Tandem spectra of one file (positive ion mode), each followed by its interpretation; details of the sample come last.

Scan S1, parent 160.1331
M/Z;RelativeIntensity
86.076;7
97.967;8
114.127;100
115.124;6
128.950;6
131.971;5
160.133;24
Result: Composition C8H18NO2+; not identified further. Likely class: Carboxylic acids and derivatives. RT 2.6 min.
Peak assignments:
160.133 C8H18NO2+ (precursor)
114.127 C7H16N+

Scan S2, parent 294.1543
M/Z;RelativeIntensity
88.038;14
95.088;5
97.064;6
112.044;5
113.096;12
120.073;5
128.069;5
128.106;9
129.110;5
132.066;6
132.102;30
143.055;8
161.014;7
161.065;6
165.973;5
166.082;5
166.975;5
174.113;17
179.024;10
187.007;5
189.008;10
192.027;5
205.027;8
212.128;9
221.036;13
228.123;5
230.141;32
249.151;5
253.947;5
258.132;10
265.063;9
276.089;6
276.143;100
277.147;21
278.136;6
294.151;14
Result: Composition C12H24NO7+; not identified further. RT 0.6 min.
Peak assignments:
294.151 C12H24NO7+ (precursor)
276.143 C12H22NO6+
258.132 C12H20NO5+
228.123 C11H18NO4+
212.128 C11H18NO3+
132.102 C6H14NO2+
132.066 C5H10NO3+
128.106 C7H14NO+
113.096 C7H13O+
97.064 C6H9O+
88.038 C3H6NO2+

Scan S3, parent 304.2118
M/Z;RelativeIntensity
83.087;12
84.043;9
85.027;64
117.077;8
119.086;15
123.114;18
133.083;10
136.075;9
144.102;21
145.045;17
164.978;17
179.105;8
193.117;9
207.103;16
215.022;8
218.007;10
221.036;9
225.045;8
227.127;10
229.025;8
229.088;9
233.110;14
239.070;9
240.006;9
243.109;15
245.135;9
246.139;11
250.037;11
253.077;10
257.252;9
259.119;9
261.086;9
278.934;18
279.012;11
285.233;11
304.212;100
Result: CAR 8:0;O, C15H29NO5, [M+H]+; acylcarnitine by its class-specific fragments. RT 3.3 min.
Peak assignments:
304.212 C15H30NO5+ (precursor)
227.127 C12H19O4+
144.102 C7H14NO2+
136.075 C8H10NO+
119.086 C9H11+
85.027 C4H5O2+

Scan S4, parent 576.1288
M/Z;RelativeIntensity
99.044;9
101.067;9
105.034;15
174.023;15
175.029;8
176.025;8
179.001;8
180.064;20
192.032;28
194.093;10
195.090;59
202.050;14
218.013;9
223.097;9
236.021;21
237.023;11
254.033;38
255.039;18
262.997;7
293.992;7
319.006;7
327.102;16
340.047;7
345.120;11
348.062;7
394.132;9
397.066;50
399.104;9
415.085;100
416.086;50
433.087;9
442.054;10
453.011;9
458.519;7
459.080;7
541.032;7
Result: Unassigned. RT 2.4 min.

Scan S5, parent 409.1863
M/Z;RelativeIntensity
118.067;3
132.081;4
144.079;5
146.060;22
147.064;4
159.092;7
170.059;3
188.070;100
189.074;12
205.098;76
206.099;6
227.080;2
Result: Composition C22H25N4O4+; not identified further. Likely class: Indoles and derivatives. RT 2.1 min.
Peak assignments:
205.098 C11H13N2O2+
188.070 C11H10NO2+
159.092 C10H11N2+
146.060 C9H8NO+
144.079 C10H10N+
132.081 C9H10N+

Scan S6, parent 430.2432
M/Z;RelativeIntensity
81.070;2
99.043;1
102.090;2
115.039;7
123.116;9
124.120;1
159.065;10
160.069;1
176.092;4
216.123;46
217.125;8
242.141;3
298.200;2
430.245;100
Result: Ion C21H36NO8+, likely [M+H]+ of C21H35NO8; structure open. Likely class: Carboxylic acids and derivatives. RT 3.4 min.
Peak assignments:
430.245 C21H36NO8+ (precursor)
298.200 C16H28NO4+
216.123 C10H18NO4+
176.092 C7H14NO4+
159.065 C7H11O4+
123.116 C9H15+
115.039 C5H7O3+
102.090 C5H12NO+
81.070 C6H9+
Chance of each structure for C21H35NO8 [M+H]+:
55% COC(=O)CCC(=O)OCCN1C(C)(C)CC(OC(=O)CCC(=O)OC)CC1(C)C
45% none of these

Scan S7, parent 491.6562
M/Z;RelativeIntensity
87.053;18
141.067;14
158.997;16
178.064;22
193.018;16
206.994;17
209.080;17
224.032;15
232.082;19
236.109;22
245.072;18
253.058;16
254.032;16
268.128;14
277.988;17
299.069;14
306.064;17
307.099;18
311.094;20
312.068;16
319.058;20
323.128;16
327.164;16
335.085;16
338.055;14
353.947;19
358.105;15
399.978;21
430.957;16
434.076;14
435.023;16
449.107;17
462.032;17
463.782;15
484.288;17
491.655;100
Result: Not annotated. RT 2.3 min.

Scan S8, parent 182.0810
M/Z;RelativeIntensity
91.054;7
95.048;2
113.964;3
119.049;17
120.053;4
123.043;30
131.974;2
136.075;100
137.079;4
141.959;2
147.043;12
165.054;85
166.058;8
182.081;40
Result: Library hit: Tyrosine; C9H11NO3; [M+H]+; NC(Cc1ccc(O)cc1)C(=O)O. Class: Organic acids and derivatives / Carboxylic acids and derivatives. RT 0.6 min.
Peak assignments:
182.081 C9H12NO3+ (precursor)
165.054 C9H9O3+
147.043 C9H7O2+
136.075 C8H10NO+
123.043 C7H7O2+
119.049 C8H7O+
91.054 C7H7+

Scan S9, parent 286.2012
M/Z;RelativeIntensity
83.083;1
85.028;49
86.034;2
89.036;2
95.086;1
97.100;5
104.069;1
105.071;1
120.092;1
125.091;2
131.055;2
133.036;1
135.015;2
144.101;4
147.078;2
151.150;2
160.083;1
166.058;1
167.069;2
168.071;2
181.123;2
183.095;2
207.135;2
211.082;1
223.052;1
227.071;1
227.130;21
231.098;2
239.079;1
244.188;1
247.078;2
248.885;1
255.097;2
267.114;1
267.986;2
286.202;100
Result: Composition C15H28NO4+; not identified further. Likely class: Fatty Acyls. RT 3.8 min.
Peak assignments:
286.202 C15H28NO4+ (precursor)
144.101 C7H14NO2+
97.100 C7H13+
85.028 C4H5O2+

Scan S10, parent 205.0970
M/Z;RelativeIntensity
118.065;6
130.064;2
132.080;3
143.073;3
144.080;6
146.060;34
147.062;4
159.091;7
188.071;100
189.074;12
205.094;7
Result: C11H12N2O2, seen as [M+H]+. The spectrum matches Tryptophan, NC(Cc1c[nH]c2ccccc12)C(=O)O (MSI level 2). The spectrum does not separate it from O=C(O)CNCc1c[nH]c2ccccc12. Class: Organoheterocyclic compounds > Indoles and derivatives. RT 0.6 min.
Peak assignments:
205.094 C11H13N2O2+ (precursor)
188.071 C11H10NO2+
159.091 C10H11N2+
146.060 C9H8NO+
144.080 C10H10N+
132.080 C9H10N+
130.064 C9H8N+
118.065 C8H8N+

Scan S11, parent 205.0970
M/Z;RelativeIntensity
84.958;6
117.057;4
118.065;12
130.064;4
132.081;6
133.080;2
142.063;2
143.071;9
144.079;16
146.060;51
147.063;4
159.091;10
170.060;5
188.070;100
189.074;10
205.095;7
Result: Neutral formula C11H12N2O2 ([M+H]+); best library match Tryptophan, SMILES C(=O)(O)C(N)Cc1c[nH]c2ccccc12. Could also be O=C(O)CNCc1c[nH]c2ccccc12. (Indoles and derivatives). RT 1.1 min.
Peak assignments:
205.095 C11H13N2O2+ (precursor)
188.070 C11H10NO2+
170.060 C11H8NO+
159.091 C10H11N2+
146.060 C9H8NO+
132.081 C9H10N+
130.064 C9H8N+
118.065 C8H8N+

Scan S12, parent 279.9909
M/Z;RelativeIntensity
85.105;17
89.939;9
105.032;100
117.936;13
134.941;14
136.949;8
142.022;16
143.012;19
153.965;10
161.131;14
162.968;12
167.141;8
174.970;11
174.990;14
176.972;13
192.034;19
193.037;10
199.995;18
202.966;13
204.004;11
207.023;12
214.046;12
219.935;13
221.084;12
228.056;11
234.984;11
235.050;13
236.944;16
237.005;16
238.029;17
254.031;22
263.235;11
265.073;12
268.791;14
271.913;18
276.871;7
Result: No annotation. RT 1.5 min.

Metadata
Organism or sample type: Homo sapiens
MS platform: maXis 4G
Preparation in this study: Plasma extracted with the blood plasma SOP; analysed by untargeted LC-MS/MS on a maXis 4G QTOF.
Clinical group: healthy
Material: blood plasma
Title: Nobel twin study blood plasma
